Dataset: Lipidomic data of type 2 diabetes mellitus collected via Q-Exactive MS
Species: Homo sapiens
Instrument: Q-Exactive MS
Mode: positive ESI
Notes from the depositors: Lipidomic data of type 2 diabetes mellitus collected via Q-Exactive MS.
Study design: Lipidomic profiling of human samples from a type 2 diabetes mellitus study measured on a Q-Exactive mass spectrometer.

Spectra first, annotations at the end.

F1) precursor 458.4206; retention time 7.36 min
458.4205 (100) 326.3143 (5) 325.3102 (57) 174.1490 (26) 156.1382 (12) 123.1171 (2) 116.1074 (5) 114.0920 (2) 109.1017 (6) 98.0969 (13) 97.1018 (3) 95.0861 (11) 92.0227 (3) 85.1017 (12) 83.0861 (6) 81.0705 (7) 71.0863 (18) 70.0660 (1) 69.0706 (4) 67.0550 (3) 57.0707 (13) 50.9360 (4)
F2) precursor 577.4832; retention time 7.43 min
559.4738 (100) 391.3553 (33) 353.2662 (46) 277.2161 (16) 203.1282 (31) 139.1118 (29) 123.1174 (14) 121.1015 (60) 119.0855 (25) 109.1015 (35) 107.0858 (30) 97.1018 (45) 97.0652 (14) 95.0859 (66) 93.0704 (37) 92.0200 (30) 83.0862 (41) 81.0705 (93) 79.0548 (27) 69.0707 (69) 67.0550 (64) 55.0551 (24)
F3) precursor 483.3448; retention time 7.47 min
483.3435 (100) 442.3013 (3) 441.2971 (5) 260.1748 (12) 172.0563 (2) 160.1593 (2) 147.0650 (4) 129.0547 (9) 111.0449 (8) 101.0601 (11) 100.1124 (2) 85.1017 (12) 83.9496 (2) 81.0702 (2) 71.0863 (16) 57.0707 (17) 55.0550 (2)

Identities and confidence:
F1 (458.4206): Composition C27H56NO4+; not identified further. Likely class: Fatty Acyls. (p = 0.98).
Peak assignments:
  458.4205 C27H56NO4+ (precursor)
  325.3102 C21H41O2+ (loss of C6H15NO2)
  174.1490 C9H20NO2+
  156.1382 C9H18NO+
  116.1074 C6H14NO+
  109.1017 C8H13+
  98.0969 C6H12N+
  97.1018 C7H13+
  95.0861 C7H11+
  85.1017 C6H13+
  83.0861 C6H11+
  81.0705 C6H9+
  71.0863 C5H11+
  69.0706 C5H9+
  67.0550 C5H7+
  57.0707 C4H9+
F2 (577.4832): Composition C36H65O5+; not identified further.
Peak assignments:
  559.4738 C36H63O4+ (loss of H2O)
  203.1282 C10H19O4+
  139.1118 C9H15O+
  123.1174 C9H15+
  121.1015 C9H13+
  119.0855 C9H11+
  109.1015 C8H13+
  107.0858 C8H11+
  97.1018 C7H13+
  97.0652 C6H9O+
  95.0859 C7H11+
  93.0704 C7H9+
  83.0862 C6H11+
  81.0705 C6H9+
  79.0548 C6H7+
  69.0707 C5H9+
  67.0550 C5H7+
  55.0551 C4H7+
F3 (483.3448): Composition C29H48NaO4+; not identified further. Another ion of the same compound would help confirm this. (p = 0.96).
Peak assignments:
  483.3435 C29H48NaO4+ (precursor)
  147.0650 C6H11O4+
  129.0547 C6H9O3+
  111.0449 C6H7O2+
  101.0601 C5H9O2+
  85.1017 C6H13+
  81.0702 C6H9+
  71.0863 C5H11+
  57.0707 C4H9+
  55.0550 C4H7+
